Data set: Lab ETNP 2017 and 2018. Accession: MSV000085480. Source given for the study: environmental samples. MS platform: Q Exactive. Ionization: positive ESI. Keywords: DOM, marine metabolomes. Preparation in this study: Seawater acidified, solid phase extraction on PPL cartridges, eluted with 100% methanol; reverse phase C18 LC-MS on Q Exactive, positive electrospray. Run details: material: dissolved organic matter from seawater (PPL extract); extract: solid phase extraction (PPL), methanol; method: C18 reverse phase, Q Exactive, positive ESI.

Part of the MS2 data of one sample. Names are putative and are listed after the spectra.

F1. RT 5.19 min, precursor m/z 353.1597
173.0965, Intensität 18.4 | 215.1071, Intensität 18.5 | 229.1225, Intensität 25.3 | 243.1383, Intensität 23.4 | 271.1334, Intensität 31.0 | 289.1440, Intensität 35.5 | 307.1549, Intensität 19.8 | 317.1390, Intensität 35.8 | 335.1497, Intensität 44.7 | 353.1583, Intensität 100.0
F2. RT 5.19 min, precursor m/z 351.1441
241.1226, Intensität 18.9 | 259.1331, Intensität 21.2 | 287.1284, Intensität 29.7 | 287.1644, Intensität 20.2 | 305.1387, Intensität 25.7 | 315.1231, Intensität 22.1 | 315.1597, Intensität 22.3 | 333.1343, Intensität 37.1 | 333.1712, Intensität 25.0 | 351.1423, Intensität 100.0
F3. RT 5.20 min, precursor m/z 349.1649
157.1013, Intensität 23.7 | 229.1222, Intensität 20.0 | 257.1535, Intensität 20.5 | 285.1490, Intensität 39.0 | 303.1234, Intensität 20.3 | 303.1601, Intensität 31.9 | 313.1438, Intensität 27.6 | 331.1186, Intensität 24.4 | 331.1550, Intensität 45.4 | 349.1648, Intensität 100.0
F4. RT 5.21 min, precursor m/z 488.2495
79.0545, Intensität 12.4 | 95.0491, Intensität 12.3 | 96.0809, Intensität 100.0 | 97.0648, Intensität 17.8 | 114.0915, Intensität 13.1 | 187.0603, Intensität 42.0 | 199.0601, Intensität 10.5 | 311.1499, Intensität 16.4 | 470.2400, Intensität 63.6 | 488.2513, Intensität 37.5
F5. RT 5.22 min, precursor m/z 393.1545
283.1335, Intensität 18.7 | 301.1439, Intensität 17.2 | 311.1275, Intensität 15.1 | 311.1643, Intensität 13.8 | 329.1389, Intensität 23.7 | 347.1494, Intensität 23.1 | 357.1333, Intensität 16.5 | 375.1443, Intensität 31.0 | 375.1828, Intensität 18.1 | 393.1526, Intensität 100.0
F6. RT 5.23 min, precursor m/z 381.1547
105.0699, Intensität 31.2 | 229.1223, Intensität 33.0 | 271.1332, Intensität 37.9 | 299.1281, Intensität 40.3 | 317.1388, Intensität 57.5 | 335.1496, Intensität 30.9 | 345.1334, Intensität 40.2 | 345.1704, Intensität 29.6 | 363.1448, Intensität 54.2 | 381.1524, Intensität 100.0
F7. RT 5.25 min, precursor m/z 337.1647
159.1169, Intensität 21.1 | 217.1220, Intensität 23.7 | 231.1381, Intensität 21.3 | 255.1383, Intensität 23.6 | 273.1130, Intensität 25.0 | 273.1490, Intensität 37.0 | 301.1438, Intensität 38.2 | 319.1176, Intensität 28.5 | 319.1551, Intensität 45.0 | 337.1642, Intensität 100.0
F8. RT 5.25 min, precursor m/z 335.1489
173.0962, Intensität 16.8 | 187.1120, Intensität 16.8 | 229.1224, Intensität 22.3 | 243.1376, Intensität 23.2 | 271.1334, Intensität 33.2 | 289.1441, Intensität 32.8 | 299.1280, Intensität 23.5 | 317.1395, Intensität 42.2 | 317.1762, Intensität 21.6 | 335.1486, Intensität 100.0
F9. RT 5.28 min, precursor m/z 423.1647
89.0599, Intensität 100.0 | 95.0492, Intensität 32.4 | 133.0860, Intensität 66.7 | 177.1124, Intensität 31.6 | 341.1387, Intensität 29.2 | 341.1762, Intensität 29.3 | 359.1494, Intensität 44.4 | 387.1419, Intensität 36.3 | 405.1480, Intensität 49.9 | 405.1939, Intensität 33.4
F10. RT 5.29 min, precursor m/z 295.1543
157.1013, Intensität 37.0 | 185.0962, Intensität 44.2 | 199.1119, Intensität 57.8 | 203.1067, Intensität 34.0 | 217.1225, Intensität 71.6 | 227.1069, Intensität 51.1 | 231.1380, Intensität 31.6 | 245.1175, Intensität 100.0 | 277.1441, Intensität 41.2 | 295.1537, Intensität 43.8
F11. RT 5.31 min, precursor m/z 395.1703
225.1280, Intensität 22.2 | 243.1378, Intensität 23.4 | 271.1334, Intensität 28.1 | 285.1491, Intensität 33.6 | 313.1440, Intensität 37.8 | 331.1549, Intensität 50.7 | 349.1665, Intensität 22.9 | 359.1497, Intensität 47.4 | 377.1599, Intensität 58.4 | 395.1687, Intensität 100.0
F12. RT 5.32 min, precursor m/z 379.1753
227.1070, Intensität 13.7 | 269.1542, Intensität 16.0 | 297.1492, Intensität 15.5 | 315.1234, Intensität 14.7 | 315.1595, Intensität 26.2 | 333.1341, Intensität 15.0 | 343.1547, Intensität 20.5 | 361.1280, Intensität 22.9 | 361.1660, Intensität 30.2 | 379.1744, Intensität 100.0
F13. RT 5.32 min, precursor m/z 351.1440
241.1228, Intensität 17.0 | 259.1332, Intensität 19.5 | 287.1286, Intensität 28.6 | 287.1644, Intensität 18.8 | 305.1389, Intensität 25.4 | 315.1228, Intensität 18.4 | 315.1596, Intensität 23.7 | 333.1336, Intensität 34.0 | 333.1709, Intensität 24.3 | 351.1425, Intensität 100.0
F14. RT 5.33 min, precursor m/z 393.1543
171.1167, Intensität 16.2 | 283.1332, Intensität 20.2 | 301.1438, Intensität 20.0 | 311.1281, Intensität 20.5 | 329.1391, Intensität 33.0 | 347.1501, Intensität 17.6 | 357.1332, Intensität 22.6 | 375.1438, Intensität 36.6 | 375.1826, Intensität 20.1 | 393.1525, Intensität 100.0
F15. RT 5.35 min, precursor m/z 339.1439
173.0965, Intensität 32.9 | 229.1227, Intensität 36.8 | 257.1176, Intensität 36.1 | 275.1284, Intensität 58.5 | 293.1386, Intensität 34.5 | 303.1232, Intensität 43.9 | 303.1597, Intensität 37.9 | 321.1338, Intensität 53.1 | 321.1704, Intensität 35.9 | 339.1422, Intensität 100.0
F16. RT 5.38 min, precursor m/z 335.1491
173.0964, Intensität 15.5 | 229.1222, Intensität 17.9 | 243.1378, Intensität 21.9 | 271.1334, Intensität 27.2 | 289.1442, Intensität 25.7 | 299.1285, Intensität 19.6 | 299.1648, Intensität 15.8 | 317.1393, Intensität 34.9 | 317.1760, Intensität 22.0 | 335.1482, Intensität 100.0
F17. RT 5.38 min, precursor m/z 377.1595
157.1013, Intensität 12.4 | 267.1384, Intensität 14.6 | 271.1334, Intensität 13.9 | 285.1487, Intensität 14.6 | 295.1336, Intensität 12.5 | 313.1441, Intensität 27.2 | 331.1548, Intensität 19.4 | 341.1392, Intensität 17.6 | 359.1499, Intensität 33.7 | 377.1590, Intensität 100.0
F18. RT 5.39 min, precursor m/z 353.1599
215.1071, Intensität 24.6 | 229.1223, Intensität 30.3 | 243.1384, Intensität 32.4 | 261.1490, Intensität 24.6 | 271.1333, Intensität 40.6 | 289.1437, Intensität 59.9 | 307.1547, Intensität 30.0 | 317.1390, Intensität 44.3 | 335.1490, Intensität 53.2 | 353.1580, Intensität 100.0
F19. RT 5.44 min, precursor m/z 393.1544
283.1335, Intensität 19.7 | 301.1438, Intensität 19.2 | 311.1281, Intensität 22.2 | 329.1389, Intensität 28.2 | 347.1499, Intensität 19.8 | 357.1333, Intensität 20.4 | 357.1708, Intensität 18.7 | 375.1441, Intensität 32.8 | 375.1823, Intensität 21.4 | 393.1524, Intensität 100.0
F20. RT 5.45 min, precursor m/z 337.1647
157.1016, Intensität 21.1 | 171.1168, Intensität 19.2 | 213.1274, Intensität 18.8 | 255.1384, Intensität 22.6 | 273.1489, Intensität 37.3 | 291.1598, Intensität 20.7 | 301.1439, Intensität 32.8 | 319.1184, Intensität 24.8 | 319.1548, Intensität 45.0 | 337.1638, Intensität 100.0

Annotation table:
F1 (353.1597): Likely formula C18H24O7 ([M+H]+, ion C18H25O7+).
Annotated peaks: 353.1583 = precursor | 335.1497 = C18H23O6+ (H2O lost) | 317.1390 = C18H21O5+ (2 H2O lost) | 307.1549 = C17H23O5+ (CH2O2 lost) | 289.1440 = C17H21O4+ (CH2O2 + H2O lost) | 271.1334 = C17H19O3+ (CH6O4 lost) | 243.1383 = C16H19O2+ (C2H6O5 lost) | 229.1225 = C15H17O2+ (C3H8O5 lost) | 215.1071 = C14H15O2+ (C4H10O5 lost) | 173.0965 = C12H13O+ (C6H12O6 lost)
F2 (351.1441): Ion formula C18H23O7+; adduct and structure open.
Annotated peaks: 351.1423 = precursor | 333.1343 = C18H21O6+ (H2O lost) | 315.1231 = C18H19O5+ (2 H2O lost) | 305.1387 = C17H21O5+ (CH2O2 lost) | 287.1284 = C17H19O4+ (CH2O2 + H2O lost) | 259.1331 = C16H19O3+ (C2H4O4 lost) | 241.1226 = C16H17O2+ (C2H6O5 lost)
F3 (349.1649): Ion formula C19H25O6+; adduct and structure open.
Annotated peaks: 349.1648 = precursor | 331.1550 = C19H23O5+ (H2O lost) | 313.1438 = C19H21O4+ (2 H2O lost) | 303.1601 = C18H23O4+ (CH2O2 lost) | 303.1234 = C17H19O5+ (C2H6O lost) | 285.1490 = C18H21O3+ (CH2O2 + H2O lost) | 257.1535 = C17H21O2+ (C2H4O4 lost) | 229.1222 = C15H17O2+ (C4H8O4 lost) | 157.1013 = C12H13+ (C7H12O6 lost)
F4 (488.2495): Ion formula C23H38NO10+; adduct and structure open.
Annotated peaks: 488.2513 = precursor | 470.2400 = C23H36NO9+ (H2O lost) | 311.1499 = C16H23O6+ (C7H15NO4 lost) | 199.0601 = C9H11O5+ | 187.0603 = C8H11O5+ | 114.0915 = C6H12NO+ | 97.0648 = C6H9O+ | 96.0809 = C6H10N+ | 95.0491 = C6H7O+ | 79.0545 = C6H7+
F5 (393.1545): Ion formula C20H25O8+; adduct and structure open.
Annotated peaks: 393.1526 = precursor | 375.1443 = C20H23O7+ (H2O lost) | 357.1333 = C20H21O6+ (2 H2O lost) | 347.1494 = C19H23O6+ (CH2O2 lost) | 329.1389 = C19H21O5+ (CH2O2 + H2O lost) | 311.1275 = C19H19O4+ (CH6O4 lost) | 301.1439 = C18H21O4+ (C2H4O4 lost) | 283.1335 = C18H19O3+ (C2H6O5 lost)
F6 (381.1547): Likely formula C19H24O8 ([M+H]+, ion C19H25O8+).
Annotated peaks: 381.1524 = precursor | 363.1448 = C19H23O7+ (H2O lost) | 345.1334 = C19H21O6+ (2 H2O lost) | 335.1496 = C18H23O6+ (CH2O2 lost) | 317.1388 = C18H21O5+ (CH2O2 + H2O lost) | 299.1281 = C18H19O4+ (CH6O4 lost) | 271.1332 = C17H19O3+ (C2H6O5 lost) | 229.1223 = C15H17O2+ (C4H8O6 lost) | 105.0699 = C8H9+
F7 (337.1647): Likely formula C18H24O6 ([M+H]+, ion C18H25O6+).
Annotated peaks: 337.1642 = precursor | 319.1551 = C18H23O5+ (H2O lost) | 301.1438 = C18H21O4+ (2 H2O lost) | 273.1490 = C17H21O3+ (CH2O2 + H2O lost) | 273.1130 = C16H17O4+ (C2H8O2 lost) | 255.1383 = C17H19O2+ (CH6O4 lost) | 231.1381 = C15H19O2+ (C3H6O4 lost) | 217.1220 = C14H17O2+ (C4H8O4 lost) | 159.1169 = C12H15+ (C6H10O6 lost)
F8 (335.1489): Ion formula C18H23O6+; adduct and structure open.
Annotated peaks: 335.1486 = precursor | 317.1395 = C18H21O5+ (H2O lost) | 299.1280 = C18H19O4+ (2 H2O lost) | 289.1441 = C17H21O4+ (CH2O2 lost) | 271.1334 = C17H19O3+ (CH2O2 + H2O lost) | 243.1376 = C16H19O2+ (C2H4O4 lost) | 229.1224 = C15H17O2+ (C3H6O4 lost) | 187.1120 = C13H15O+ (C5H8O5 lost) | 173.0962 = C12H13O+ (C6H10O5 lost)
F9 (423.1647): Likely formula C21H26O9 ([M+H]+, ion C21H27O9+).
Annotated peaks: 359.1494 = C20H23O6+ (CH2O2 + H2O lost) | 341.1387 = C20H21O5+ (CH6O4 lost) | 177.1124 = C8H17O4+ | 95.0492 = C6H7O+ | 89.0599 = C4H9O2+
F10 (295.1543): Likely formula C16H22O5 ([M+H]+, ion C16H23O5+).
Structure candidates for C16H22O5 [M+H]+, most likely first: 0.05 C=C1C(=O)OC2C1CCC(C)=C(CCC(=O)OC)C2(C)O | 0.05 C=C1C(=O)OC2C1CCC(C)C1(O)C(OC)CC(=O)C21C | 0.90 none of these
Annotated peaks: 295.1537 = precursor | 277.1441 = C16H21O4+ (H2O lost) | 245.1175 = C15H17O3+ (CH6O2 lost) | 231.1380 = C15H19O2+ (CH2O2 + H2O lost) | 227.1069 = C15H15O2+ (CH8O3 lost) | 217.1225 = C14H17O2+ (C2H6O3 lost) | 203.1067 = C13H15O2+ (C3H8O3 lost) | 199.1119 = C14H15O+ (C2H8O4 lost) | 185.0962 = C13H13O+ (C3H10O4 lost) | 157.1013 = C12H13+ (C4H10O5 lost)
F11 (395.1703): Likely formula C20H26O8 ([M+H]+, ion C20H27O8+). Class: Prenol lipids.
Annotated peaks: 395.1687 = precursor | 377.1599 = C20H25O7+ (H2O lost) | 359.1497 = C20H23O6+ (2 H2O lost) | 331.1549 = C19H23O5+ (CH2O2 + H2O lost) | 313.1440 = C19H21O4+ (CH6O4 lost) | 285.1491 = C18H21O3+ (C2H6O5 lost) | 271.1334 = C17H19O3+ (C3H8O5 lost) | 243.1378 = C16H19O2+ (C4H8O6 lost) | 225.1280 = C16H17O+ (C4H10O7 lost)
F12 (379.1753): Likely formula C20H26O7 ([M+H]+, ion C20H27O7+).
Annotated peaks: 379.1744 = precursor | 361.1660 = C20H25O6+ (H2O lost) | 343.1547 = C20H23O5+ (2 H2O lost) | 333.1341 = C18H21O6+ (C2H6O lost) | 315.1595 = C19H23O4+ (CH2O2 + H2O lost) | 315.1234 = C18H19O5+ (C2H8O2 lost) | 297.1492 = C19H21O3+ (CH6O4 lost) | 269.1542 = C18H21O2+ (C2H6O5 lost) | 227.1070 = C15H15O2+ (C5H12O5 lost)
F13 (351.1440): Likely formula C18H22O7 ([M+H]+, ion C18H23O7+).
Annotated peaks: 351.1425 = precursor | 333.1336 = C18H21O6+ (H2O lost) | 315.1228 = C18H19O5+ (2 H2O lost) | 305.1389 = C17H21O5+ (CH2O2 lost) | 287.1286 = C17H19O4+ (CH2O2 + H2O lost) | 259.1332 = C16H19O3+ (C2H4O4 lost) | 241.1228 = C16H17O2+ (C2H6O5 lost)
F14 (393.1543): Likely formula C20H24O8 ([M+H]+, ion C20H25O8+).
Annotated peaks: 393.1525 = precursor | 375.1438 = C20H23O7+ (H2O lost) | 357.1332 = C20H21O6+ (2 H2O lost) | 347.1501 = C19H23O6+ (CH2O2 lost) | 329.1391 = C19H21O5+ (CH2O2 + H2O lost) | 311.1281 = C19H19O4+ (CH6O4 lost) | 301.1438 = C18H21O4+ (C2H4O4 lost) | 283.1332 = C18H19O3+ (C2H6O5 lost) | 171.1167 = C13H15+
F15 (339.1439): Likely formula C17H22O7 ([M+H]+, ion C17H23O7+).
Annotated peaks: 339.1422 = precursor | 321.1338 = C17H21O6+ (H2O lost) | 303.1232 = C17H19O5+ (2 H2O lost) | 293.1386 = C16H21O5+ (CH2O2 lost) | 275.1284 = C16H19O4+ (CH2O2 + H2O lost) | 257.1176 = C16H17O3+ (CH6O4 lost) | 229.1227 = C15H17O2+ (C2H6O5 lost) | 173.0965 = C12H13O+ (C5H10O6 lost)
F16 (335.1491): Ion formula C18H23O6+; adduct and structure open.
Annotated peaks: 335.1482 = precursor | 317.1393 = C18H21O5+ (H2O lost) | 299.1285 = C18H19O4+ (2 H2O lost) | 289.1442 = C17H21O4+ (CH2O2 lost) | 271.1334 = C17H19O3+ (CH2O2 + H2O lost) | 243.1378 = C16H19O2+ (C2H4O4 lost) | 229.1222 = C15H17O2+ (C3H6O4 lost) | 173.0964 = C12H13O+ (C6H10O5 lost)
F17 (377.1595): Ion formula C20H25O7+; adduct and structure open.
Annotated peaks: 377.1590 = precursor | 359.1499 = C20H23O6+ (H2O lost) | 341.1392 = C20H21O5+ (2 H2O lost) | 331.1548 = C19H23O5+ (CH2O2 lost) | 313.1441 = C19H21O4+ (CH2O2 + H2O lost) | 295.1336 = C19H19O3+ (CH6O4 lost) | 285.1487 = C18H21O3+ (C2H4O4 lost) | 271.1334 = C17H19O3+ (C3H6O4 lost) | 267.1384 = C18H19O2+ (C2H6O5 lost) | 157.1013 = C12H13+
F18 (353.1599): Likely formula C18H24O7 ([M+H]+, ion C18H25O7+).
Annotated peaks: 353.1580 = precursor | 335.1490 = C18H23O6+ (H2O lost) | 317.1390 = C18H21O5+ (2 H2O lost) | 307.1547 = C17H23O5+ (CH2O2 lost) | 289.1437 = C17H21O4+ (CH2O2 + H2O lost) | 271.1333 = C17H19O3+ (CH6O4 lost) | 261.1490 = C16H21O3+ (C2H4O4 lost) | 243.1384 = C16H19O2+ (C2H6O5 lost) | 229.1223 = C15H17O2+ (C3H8O5 lost) | 215.1071 = C14H15O2+ (C4H10O5 lost)
F19 (393.1544): Likely formula C20H24O8 ([M+H]+, ion C20H25O8+).
Annotated peaks: 393.1524 = precursor | 375.1441 = C20H23O7+ (H2O lost) | 357.1333 = C20H21O6+ (2 H2O lost) | 347.1499 = C19H23O6+ (CH2O2 lost) | 329.1389 = C19H21O5+ (CH2O2 + H2O lost) | 311.1281 = C19H19O4+ (CH6O4 lost) | 301.1438 = C18H21O4+ (C2H4O4 lost) | 283.1335 = C18H19O3+ (C2H6O5 lost)
F20 (337.1647): Likely formula C18H24O6 ([M+H]+, ion C18H25O6+).
Annotated peaks: 337.1638 = precursor | 319.1548 = C18H23O5+ (H2O lost) | 301.1439 = C18H21O4+ (2 H2O lost) | 291.1598 = C17H23O4+ (CH2O2 lost) | 273.1489 = C17H21O3+ (CH2O2 + H2O lost) | 255.1384 = C17H19O2+ (CH6O4 lost) | 213.1274 = C15H17O+ (C3H8O5 lost) | 171.1168 = C13H15+ (C5H10O6 lost) | 157.1016 = C12H13+ (C6H12O6 lost)
